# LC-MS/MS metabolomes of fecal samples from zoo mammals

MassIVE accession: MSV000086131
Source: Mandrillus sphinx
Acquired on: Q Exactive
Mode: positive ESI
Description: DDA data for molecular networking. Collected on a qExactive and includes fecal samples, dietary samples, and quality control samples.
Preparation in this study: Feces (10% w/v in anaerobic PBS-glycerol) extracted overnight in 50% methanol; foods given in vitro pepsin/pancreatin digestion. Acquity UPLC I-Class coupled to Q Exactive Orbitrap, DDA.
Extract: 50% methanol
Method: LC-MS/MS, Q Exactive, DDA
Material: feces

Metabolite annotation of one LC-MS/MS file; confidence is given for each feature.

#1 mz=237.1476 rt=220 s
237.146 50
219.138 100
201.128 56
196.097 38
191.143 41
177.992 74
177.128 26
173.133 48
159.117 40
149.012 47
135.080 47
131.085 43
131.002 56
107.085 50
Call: The ion is C14H21O3+. (p = 1.00).
Assigned peaks: 107.085 C8H11+ loss of C6H10O3; 131.085 C10H11+ loss of C4H10O3; 135.080 C9H11O+ loss of C5H10O2; 159.117 C12H15+ loss of C2H6O3; 173.133 C13H17+ loss of CH2O2 + H2O; 177.128 C12H17O+ loss of C2H4O2; 191.143 C13H19O+ loss of CH2O2; 201.128 C14H17O+ loss of 2 H2O; 219.138 C14H19O2+ loss of H2O; 237.146 C14H21O3+ (precursor)

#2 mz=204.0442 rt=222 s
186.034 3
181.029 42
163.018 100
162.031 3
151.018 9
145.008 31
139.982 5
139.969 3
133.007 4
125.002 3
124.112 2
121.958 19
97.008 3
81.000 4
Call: Unassigned.

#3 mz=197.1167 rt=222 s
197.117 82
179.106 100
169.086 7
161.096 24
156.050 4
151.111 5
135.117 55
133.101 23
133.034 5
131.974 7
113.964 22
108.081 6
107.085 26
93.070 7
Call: Putatively Loliolide (C11H16O3, [M+H]+): CC1(C)CC(O)CC2(C)OC(=O)C=C12. Compound class: Organoheterocyclic compounds > Benzofurans.
Assigned peaks: 93.070 C7H9+ loss of C4H8O3; 107.085 C8H11+ loss of C3H6O3; 133.101 C10H13+ loss of CH2O2 + H2O; 135.117 C10H15+ loss of CH2O3; 151.111 C10H15O+ loss of CH2O2; 161.096 C11H13O+ loss of 2 H2O; 179.106 C11H15O2+ loss of H2O; 197.117 C11H17O3+ (precursor)

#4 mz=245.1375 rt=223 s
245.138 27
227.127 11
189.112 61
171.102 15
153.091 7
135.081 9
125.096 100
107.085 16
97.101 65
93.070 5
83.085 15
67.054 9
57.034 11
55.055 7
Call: Level 3: related to the [M+H]+ ion of Diethyl 2-methyl-3-oxosuccinate, CCOC(=O)C(=O)C(C)C(=O)OCC, with +C3H6 (+42.0470 Da). Likely C12H20O5, observed as [M+H]+. Treat the relationship as a lead only.
Assigned peaks: 55.055 C4H7+ loss of C8H14O5; 57.034 C3H5O+ loss of C9H16O4; 67.054 C5H7+ loss of C7H14O5; 83.085 C6H11+ loss of C6H10O5; 93.070 C7H9+ loss of C5H12O5; 97.101 C7H13+ loss of C5H8O5; 107.085 C8H11+ loss of C4H10O5; 125.096 C8H13O+ loss of C4H8O4; 135.081 C9H11O+ loss of C3H10O4; 153.091 C9H13O2+ loss of C3H8O3; 171.102 C9H15O3+ loss of C3H6O2; 189.112 C9H17O4+ loss of C3H4O; 245.138 C12H21O5+ (precursor)

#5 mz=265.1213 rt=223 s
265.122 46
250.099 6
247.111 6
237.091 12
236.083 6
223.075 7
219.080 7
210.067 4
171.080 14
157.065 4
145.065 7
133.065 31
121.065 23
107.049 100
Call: The ion is C18H17O2+. (p = 1.00).
Assigned peaks: 107.049 C7H7O+ loss of C11H10O; 121.065 C8H9O+ loss of C10H8O; 133.065 C9H9O+ loss of C9H8O; 145.065 C10H9O+ loss of C8H8O; 157.065 C11H9O+ loss of C7H8O; 171.080 C12H11O+ loss of C6H6O; 219.080 C16H11O+ loss of C2H6O; 223.075 C15H11O2+ loss of C3H6; 237.091 C16H13O2+ loss of C2H4; 247.111 C18H15O+ loss of H2O; 265.122 C18H17O2+ (precursor)

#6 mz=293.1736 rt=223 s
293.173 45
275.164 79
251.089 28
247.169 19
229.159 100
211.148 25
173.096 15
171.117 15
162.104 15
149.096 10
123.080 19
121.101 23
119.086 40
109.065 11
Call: Likely formula C17H24O4 ([M+H]+, ion C17H25O4+). (p = 0.87).
Chance of each structure for C17H24O4 [M+H]+: CC1(C(=O)O)CCCC2(C)C3CCC(=O)C=C3C(O)CC12 (0.11); CC1(C(=O)O)CCCC2(C)C1CCC1=CC(=O)CCC12O (0.06); none of these (0.83)
Assigned peaks: 109.065 C7H9O+ loss of C10H16O3; 119.086 C9H11+ loss of C8H14O4; 121.101 C9H13+ loss of C8H12O4; 123.080 C8H11O+ loss of C9H14O3; 149.096 C10H13O+ loss of C7H12O3; 162.104 C11H14O+•; 171.117 C13H15+ loss of C4H10O4; 173.096 C12H13O+ loss of C5H12O3; 211.148 C16H19+ loss of CH6O4; 229.159 C16H21O+ loss of CH2O2 + H2O; 247.169 C16H23O2+ loss of CH2O2; 275.164 C17H23O3+ loss of H2O; 293.173 C17H25O4+ (precursor)

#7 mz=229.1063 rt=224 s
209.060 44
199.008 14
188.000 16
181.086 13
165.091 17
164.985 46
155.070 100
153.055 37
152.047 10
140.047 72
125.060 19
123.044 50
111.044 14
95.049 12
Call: Likely formula C11H16O5 ([M+H]+, ion C11H17O5+). (p = 0.99).
Chance of each structure for C11H16O5 [M+H]+: 3-(2,6-dimethoxyphenoxy)propane-1,2-diol, COc1cccc(OC)c1OCC(O)CO (0.48); 3-(2,3-dimethoxyphenoxy)propane-1,2-diol, COc1cccc(OCC(O)CO)c1OC (0.05); none of these (0.47)
Assigned peaks: 95.049 C6H7O+ loss of C5H10O4; 111.044 C6H7O2+ loss of C5H10O3; 123.044 C7H7O2+ loss of C4H10O3; 125.060 C7H9O2+ loss of C4H8O3; 140.047 C7H8O3+•; 153.055 C8H9O3+ loss of C3H8O2; 155.070 C8H11O3+ loss of C3H6O2; 165.091 C10H13O2+ loss of CH2O2 + H2O; 181.086 C10H13O3+ loss of CH4O2

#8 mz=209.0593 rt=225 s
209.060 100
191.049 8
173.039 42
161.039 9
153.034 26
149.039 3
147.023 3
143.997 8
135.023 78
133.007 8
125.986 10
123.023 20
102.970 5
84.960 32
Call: Not annotated.

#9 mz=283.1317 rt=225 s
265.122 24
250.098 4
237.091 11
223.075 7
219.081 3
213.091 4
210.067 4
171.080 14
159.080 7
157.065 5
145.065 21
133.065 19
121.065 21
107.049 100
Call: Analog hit: Enterodiol | OCC(Cc1cccc(O)c1)C(CO)Cc1cccc(O)c1 | [M+H-H2O]+ | delta -2.0157 | -H2. That gives C18H19O3+. The scaffold is a hypothesis.
Assigned peaks: 107.049 C7H7O+ loss of C11H12O2; 121.065 C8H9O+ loss of C10H10O2; 133.065 C9H9O+ loss of C9H10O2; 145.065 C10H9O+ loss of C8H10O2; 157.065 C11H9O+ loss of C7H10O2; 159.080 C11H11O+ loss of C7H8O2; 171.080 C12H11O+ loss of C6H8O2; 265.122 C18H17O2+ loss of H2O

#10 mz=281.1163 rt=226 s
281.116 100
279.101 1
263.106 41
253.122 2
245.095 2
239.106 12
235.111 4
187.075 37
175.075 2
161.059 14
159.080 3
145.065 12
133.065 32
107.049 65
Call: The ion is C18H17O3+. (p = 1.00).
Assigned peaks: 107.049 C7H7O+ loss of C11H10O2; 133.065 C9H9O+ loss of C9H8O2; 145.065 C10H9O+ loss of C8H8O2; 159.080 C11H11O+ loss of C7H6O2; 161.059 C10H9O2+ loss of C8H8O; 187.075 C12H11O2+ loss of C6H6O; 235.111 C17H15O+ loss of CH2O2; 239.106 C16H15O2+ loss of C2H2O; 263.106 C18H15O2+ loss of H2O; 281.116 C18H17O3+ (precursor)

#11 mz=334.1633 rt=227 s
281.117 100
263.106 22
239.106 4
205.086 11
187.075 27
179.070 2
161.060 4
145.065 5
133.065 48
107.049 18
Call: The ion is C18H24NO5+. (p = 1.00).
Assigned peaks: 107.049 C7H7O+; 133.065 C9H9O+; 145.065 C10H9O+ loss of C8H15NO4; 187.075 C12H11O2+ loss of C6H13NO3; 205.086 C12H13O3+ loss of C6H11NO2; 239.106 C16H15O2+ loss of C2H9NO3; 263.106 C18H15O2+ loss of H9NO3; 281.117 C18H17O3+ loss of 2 H2O + NH3

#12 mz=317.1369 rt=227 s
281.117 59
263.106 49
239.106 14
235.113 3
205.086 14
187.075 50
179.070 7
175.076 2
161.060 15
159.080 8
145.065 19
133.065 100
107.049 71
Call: Likely formula C18H20O5 ([M+H]+, ion C18H21O5+). (p = 0.97).
Assigned peaks: 107.049 C7H7O+; 133.065 C9H9O+ loss of C9H12O4; 145.065 C10H9O+ loss of C8H12O4; 159.080 C11H11O+ loss of C7H10O4; 161.060 C10H9O2+ loss of C8H12O3; 179.070 C10H11O3+ loss of C8H10O2; 187.075 C12H11O2+ loss of C6H10O3; 205.086 C12H13O3+ loss of C6H8O2; 239.106 C16H15O2+ loss of C2H6O3; 263.106 C18H15O2+ loss of 3 H2O; 281.117 C18H17O3+ loss of 2 H2O

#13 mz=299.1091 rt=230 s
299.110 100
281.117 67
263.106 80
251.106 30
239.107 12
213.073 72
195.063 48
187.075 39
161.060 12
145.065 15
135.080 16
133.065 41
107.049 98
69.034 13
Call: Likely formula C12H20O7 ([M+Na]+, ion C12H20NaO7+). (p = 0.96).
Chance of each structure for C12H20O7 [M+Na]+: 3R-[3R-(3R-Hydroxybutyryloxy)-butyryloxy)buteric acid, CC(O)CC(=O)OC(C)CC(=O)OC(C)CC(=O)O (0.44); 2-[3-(4-hydroxybutanoyloxy)butanoyloxy]butanoic acid, CCC(OC(=O)CC(C)OC(=O)CCCO)C(=O)O (0.04); none of these (0.52)
Assigned peaks: 69.034 C4H5O+; 107.049 C7H7O+ loss of C5H13NaO6; 133.065 C9H9O+ loss of C3H11NaO6; 135.080 C9H11O+ loss of C3H9NaO6; 145.065 C10H9O+ loss of C2H11NaO6; 161.060 C10H9O2+ loss of C2H11NaO5; 195.063 C8H12NaO4+ loss of C4H8O3; 213.073 C8H14NaO5+ loss of C4H6O2; 299.110 C12H20NaO7+ (precursor)

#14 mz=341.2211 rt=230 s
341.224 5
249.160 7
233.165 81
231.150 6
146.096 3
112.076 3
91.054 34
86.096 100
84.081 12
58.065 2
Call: The ion is C21H29N2O2+. (p = 1.00).
Assigned peaks: 84.081 C5H10N+; 86.096 C5H12N+; 91.054 C7H7+; 231.150 C14H19N2O+ loss of C7H10O; 233.165 C14H21N2O+ loss of C7H8O; 249.160 C14H21N2O2+ loss of C7H8; 341.224 C21H29N2O2+ (precursor)

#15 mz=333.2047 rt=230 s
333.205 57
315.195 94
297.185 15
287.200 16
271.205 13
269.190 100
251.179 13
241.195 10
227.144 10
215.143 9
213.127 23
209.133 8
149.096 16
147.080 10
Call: Likely formula C20H28O4 ([M+H]+, ion C20H29O4+). (p = 0.97).
Chance of each structure for C20H28O4 [M+H]+: sphaeropsidin C, C=CC1(C)C=C2C(=O)CC3C(C)(C)CCCC3(C(=O)O)C2(O)CC1 (0.25); CC(C)(O)c1ccc2c(c1)C(O)CC1C(C)(C(=O)O)CCCC21C (0.13); C=CC1(C)CCC2=C(C1=O)C(O)CC1C(C)(C(=O)O)CCCC21C (0.04); none of these (0.58)
Assigned peaks: 147.080 C10H11O+ loss of C10H18O3; 149.096 C10H13O+ loss of C10H16O3; 213.127 C15H17O+ loss of C5H12O3; 215.143 C15H19O+ loss of C5H10O3; 227.144 C16H19O+ loss of C4H10O3; 241.195 C18H25+ loss of C2H4O4; 251.179 C19H23+ loss of CH6O4; 269.190 C19H25O+ loss of CH2O2 + H2O; 271.205 C19H27O+ loss of CH2O3; 287.200 C19H27O2+ loss of CH2O2; 297.185 C20H25O2+ loss of 2 H2O; 315.195 C20H27O3+ loss of H2O; 333.205 C20H29O4+ (precursor)

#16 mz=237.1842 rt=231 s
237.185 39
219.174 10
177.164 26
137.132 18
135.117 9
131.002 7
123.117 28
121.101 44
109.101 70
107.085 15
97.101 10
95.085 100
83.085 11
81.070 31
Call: Likely formula C15H24O2 ([M+H]+, ion C15H25O2+). (p = 0.87).
Assigned peaks: 81.070 C6H9+ loss of C9H16O2; 83.085 C6H11+ loss of C9H14O2; 95.085 C7H11+ loss of C8H14O2; 97.101 C7H13+ loss of C8H12O2; 107.085 C8H11+ loss of C7H14O2; 109.101 C8H13+ loss of C7H12O2; 121.101 C9H13+ loss of C6H12O2; 123.117 C9H15+ loss of C6H10O2; 135.117 C10H15+ loss of C5H10O2; 137.132 C10H17+ loss of C5H8O2; 177.164 C13H21+ loss of C2H4O2; 219.174 C15H23O+ loss of H2O; 237.185 C15H25O2+ (precursor)

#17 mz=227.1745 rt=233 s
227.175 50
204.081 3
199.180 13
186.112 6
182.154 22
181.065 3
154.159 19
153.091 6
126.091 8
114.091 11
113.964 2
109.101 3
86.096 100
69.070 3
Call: Likely formula C12H22N2O2 ([M+H]+, ion C12H23N2O2+). Class: Carboxylic acids and derivatives. (p = 0.96).
Chance of each structure for C12H22N2O2 [M+H]+: Cyclo(L-leucyl-leucyl), CC(C)CC1NC(=O)C(CC(C)C)NC1=O (0.51); Cyclo-(Leu-Ile), CCC(C)C1N=C(O)C(CC(C)C)N=C1O (0.04); none of these (0.45)
Assigned peaks: 86.096 C5H12N+ loss of C7H11NO2; 114.091 C6H12NO+ loss of C6H11NO; 126.091 C7H12NO+ loss of C5H11NO; 153.091 C9H13O2+ loss of C3H10N2; 154.159 C10H20N+ loss of C2H3NO2; 182.154 C11H20NO+ loss of CH3NO; 199.180 C11H23N2O+ loss of CO; 227.175 C12H23N2O2+ (precursor)

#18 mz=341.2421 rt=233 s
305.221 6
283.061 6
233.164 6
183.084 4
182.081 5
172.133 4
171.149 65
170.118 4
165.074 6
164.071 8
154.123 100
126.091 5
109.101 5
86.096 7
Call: Likely formula C18H32N2O4 ([M+H]+, ion C18H33N2O4+). (p = 0.85).
Assigned peaks: 86.096 C5H12N+; 109.101 C8H13+; 126.091 C7H12NO+; 154.123 C9H16NO+ loss of C9H17NO3; 164.071 C9H10NO2+ loss of C9H23NO2; 170.118 C9H16NO2+ loss of C9H17NO2; 171.149 C9H19N2O+ loss of C9H14O3; 172.133 C9H18NO2+ loss of C9H15NO2; 182.081 C9H12NO3+ loss of C9H21NO

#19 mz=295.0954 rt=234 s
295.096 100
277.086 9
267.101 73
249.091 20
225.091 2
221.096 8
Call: The ion is C18H15O4+. (p = 1.00).
Assigned peaks: 221.096 C16H13O+ loss of C2H2O3; 249.091 C17H13O2+ loss of CH2O2; 267.101 C17H15O3+ loss of CO; 277.086 C18H13O3+ loss of H2O; 295.096 C18H15O4+ (precursor)

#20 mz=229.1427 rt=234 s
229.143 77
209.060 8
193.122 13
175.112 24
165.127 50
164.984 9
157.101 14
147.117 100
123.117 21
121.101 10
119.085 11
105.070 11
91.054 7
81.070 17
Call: [M+H]+ of C12H20O4. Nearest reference: FA 12:2;O2; the fit is partial. Only the carbons, unsaturation and extra oxygens of the chain are known. Compound class: fatty acid.
Assigned peaks: 81.070 C6H9+ loss of C6H12O4; 91.054 C7H7+ loss of C5H14O4; 105.070 C8H9+ loss of C4H12O4; 119.085 C9H11+ loss of C3H10O4; 121.101 C9H13+ loss of C3H8O4; 123.117 C9H15+ loss of C3H6O4; 147.117 C11H15+ loss of CH6O4; 157.101 C12H13+ loss of H8O4; 165.127 C11H17O+ loss of CH2O2 + H2O; 175.112 C12H15O+ loss of 3 H2O; 193.122 C12H17O2+ loss of 2 H2O; 229.143 C12H21O4+ (precursor)

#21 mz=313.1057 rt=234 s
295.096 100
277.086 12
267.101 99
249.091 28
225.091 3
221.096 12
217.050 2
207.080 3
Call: Likely formula C18H16O5 ([M+H]+, ion C18H17O5+). (p = 0.89).
Assigned peaks: 221.096 C16H13O+ loss of C2H4O4; 249.091 C17H13O2+ loss of CH2O2 + H2O; 267.101 C17H15O3+ loss of CH2O2; 277.086 C18H13O3+ loss of 2 H2O; 295.096 C18H15O4+ loss of H2O

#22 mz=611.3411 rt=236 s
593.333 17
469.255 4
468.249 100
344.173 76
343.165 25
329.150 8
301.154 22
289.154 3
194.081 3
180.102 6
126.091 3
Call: Likely formula C33H46N4O7 ([M+H]+, ion C33H47N4O7+). Class: Tetrapyrroles and derivatives. (p = 0.95).
Assigned peaks: 180.102 C10H14NO2+; 301.154 C17H21N2O3+; 329.150 C18H21N2O4+; 343.165 C19H23N2O4+; 344.173 C19H24N2O4+•; 468.249 C26H34N3O5+ loss of C7H13NO2; 593.333 C33H45N4O6+ loss of H2O

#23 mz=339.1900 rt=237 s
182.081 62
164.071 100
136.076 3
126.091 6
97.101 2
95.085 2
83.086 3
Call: Best ion formula, uncertain: C17H27N2O5+. Another ion of the same compound would help confirm this. (p = 0.68).
Assigned peaks: 126.091 C7H12NO+; 164.071 C9H10NO2+ loss of C8H17NO3; 182.081 C9H12NO3+ loss of C8H15NO2

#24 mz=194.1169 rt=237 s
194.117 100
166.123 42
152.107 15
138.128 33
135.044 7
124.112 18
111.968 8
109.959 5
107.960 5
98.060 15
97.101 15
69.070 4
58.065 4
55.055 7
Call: The ion is C11H16NO2+. (p = 0.92).
Assigned peaks: 55.055 C4H7+ loss of C7H9NO2; 58.065 C3H8N+ loss of C8H8O2; 69.070 C5H9+ loss of C6H7NO2; 97.101 C7H13+ loss of C4H3NO2; 98.060 C5H8NO+ loss of C6H8O; 124.112 C8H14N+ loss of C3H2O2; 135.044 C8H7O2+ loss of C3H9N; 138.128 C9H16N+ loss of C2O2; 152.107 C9H14NO+ loss of C2H2O; 166.123 C10H16NO+ loss of CO; 194.117 C11H16NO2+ (precursor)

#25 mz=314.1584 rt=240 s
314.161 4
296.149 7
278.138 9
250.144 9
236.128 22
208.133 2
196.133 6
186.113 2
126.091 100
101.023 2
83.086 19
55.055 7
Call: The ion is C15H24NO6+. Class: Carboxylic acids and derivatives. (p = 0.97).
Assigned peaks: 55.055 C4H7+; 83.086 C6H11+; 126.091 C7H12NO+ loss of C8H12O5; 196.133 C11H18NO2+ loss of C4H6O4; 236.128 C13H18NO3+ loss of C2H6O3; 250.144 C14H20NO3+ loss of CH2O2 + H2O; 278.138 C15H20NO4+ loss of 2 H2O; 296.149 C15H22NO5+ loss of H2O; 314.161 C15H24NO6+ (precursor)

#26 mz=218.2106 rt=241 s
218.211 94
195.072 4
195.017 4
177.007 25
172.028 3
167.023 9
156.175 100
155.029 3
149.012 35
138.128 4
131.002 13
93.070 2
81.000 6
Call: Likely formula C12H27NO2 ([M+H]+, ion C12H28NO2+). Class: Organonitrogen compounds. (p = 0.98).
Chance of each structure for C12H27NO2 [M+H]+: 2-[2-(octylamino)ethoxy]ethanol, CCCCCCCCNCCOCCO (0.29); none of these (0.71)
Assigned peaks: 138.128 C9H16N+ loss of C3H12O2; 156.175 C10H22N+ loss of C2H6O2; 218.211 C12H28NO2+ (precursor)

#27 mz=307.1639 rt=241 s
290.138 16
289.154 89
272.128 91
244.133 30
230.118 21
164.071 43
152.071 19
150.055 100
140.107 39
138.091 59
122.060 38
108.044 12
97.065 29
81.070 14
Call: The ion is C16H23N2O4+. (p = 0.98).
Assigned peaks: 81.070 C6H9+; 97.065 C6H9O+; 108.044 C6H6NO+ loss of C10H17NO3; 122.060 C7H8NO+ loss of C9H15NO3; 138.091 C8H12NO+ loss of C8H11NO3; 140.107 C8H14NO+ loss of C8H9NO3; 150.055 C8H8NO2+ loss of C8H15NO2; 152.071 C8H10NO2+ loss of C8H13NO2; 164.071 C9H10NO2+ loss of C7H13NO2; 230.118 C14H16NO2+ loss of C2H7NO2; 244.133 C15H18NO2+ loss of CH5NO2; 272.128 C16H18NO3+ loss of H2O + NH3; 289.154 C16H21N2O3+ loss of H2O; 290.138 C16H20NO4+ loss of NH3

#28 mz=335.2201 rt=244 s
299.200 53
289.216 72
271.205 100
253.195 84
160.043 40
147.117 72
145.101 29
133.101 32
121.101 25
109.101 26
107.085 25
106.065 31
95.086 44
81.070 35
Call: The ion is C20H31O4+. (p = 1.00).
Assigned peaks: 81.070 C6H9+; 95.086 C7H11+; 107.085 C8H11+; 109.101 C8H13+; 121.101 C9H13+; 133.101 C10H13+; 145.101 C11H13+ loss of C9H18O4; 147.117 C11H15+ loss of C9H16O4; 253.195 C19H25+ loss of CH6O4; 271.205 C19H27O+ loss of CH2O2 + H2O; 289.216 C19H29O2+ loss of CH2O2; 299.200 C20H27O2+ loss of 2 H2O

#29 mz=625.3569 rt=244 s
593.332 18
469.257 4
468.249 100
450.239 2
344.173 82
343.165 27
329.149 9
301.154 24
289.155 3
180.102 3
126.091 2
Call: Likely formula C34H48N4O7 ([M+H]+, ion C34H49N4O7+). Class: Tetrapyrroles and derivatives. (p = 0.98).
Assigned peaks: 301.154 C17H21N2O3+; 329.149 C18H21N2O4+; 343.165 C19H23N2O4+; 344.173 C19H24N2O4+•; 468.249 C26H34N3O5+ loss of C8H15NO2; 593.332 C33H45N4O6+ loss of CH4O

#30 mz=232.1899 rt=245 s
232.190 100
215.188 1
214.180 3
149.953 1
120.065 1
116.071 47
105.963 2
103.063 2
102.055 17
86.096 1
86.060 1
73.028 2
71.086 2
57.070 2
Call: The ion is C12H26NO3+. (p = 0.99).
Assigned peaks: 71.086 C5H11+ loss of C7H15NO3; 73.028 C3H5O2+ loss of C9H21NO; 102.055 C4H8NO2+ loss of C8H18O; 116.071 C5H10NO2+ loss of C7H16O; 214.180 C12H24NO2+ loss of H2O; 232.190 C12H26NO3+ (precursor)

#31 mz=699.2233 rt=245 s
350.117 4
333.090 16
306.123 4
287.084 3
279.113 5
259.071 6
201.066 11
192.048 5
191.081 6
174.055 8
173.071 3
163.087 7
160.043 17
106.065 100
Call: The ion is C32H39N6O8S2+. Class: Peptidomimetics. (p = 0.99).
Assigned peaks: 106.065 C7H8N+; 160.043 C6H10NO2S+; 163.087 C9H11N2O+; 174.055 C10H8NO2+; 191.081 C10H11N2O2+; 192.048 C10H10NOS+

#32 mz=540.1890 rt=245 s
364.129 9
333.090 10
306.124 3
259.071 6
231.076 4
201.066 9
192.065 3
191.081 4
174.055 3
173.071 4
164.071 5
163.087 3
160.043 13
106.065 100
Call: Likely formula C26H29N5O6S ([M+H]+, ion C26H30N5O6S+). Class: Peptidomimetics. (p = 0.97).
Assigned peaks: 106.065 C7H8N+; 160.043 C6H10NO2S+; 164.071 C9H10NO2+

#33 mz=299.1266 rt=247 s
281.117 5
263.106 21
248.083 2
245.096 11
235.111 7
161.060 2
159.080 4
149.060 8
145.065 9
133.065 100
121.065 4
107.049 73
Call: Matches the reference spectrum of Enterolactone. Formula C18H18O4, ion [M+H]+, structure O=C1OCC(Cc2cccc(O)c2)C1Cc1cccc(O)c1. Regioisomers cannot be ruled out by MS2. Class: Furanoid lignans.
Assigned peaks: 107.049 C7H7O+ loss of C11H12O3; 121.065 C8H9O+ loss of C10H10O3; 133.065 C9H9O+ loss of C9H10O3; 145.065 C10H9O+ loss of C8H10O3; 149.060 C9H9O2+ loss of C9H10O2; 159.080 C11H11O+ loss of C7H8O3; 161.060 C10H9O2+ loss of C8H10O2; 235.111 C17H15O+ loss of CH2O2 + H2O; 245.096 C18H13O+ loss of 3 H2O; 263.106 C18H15O2+ loss of 2 H2O; 281.117 C18H17O3+ loss of H2O
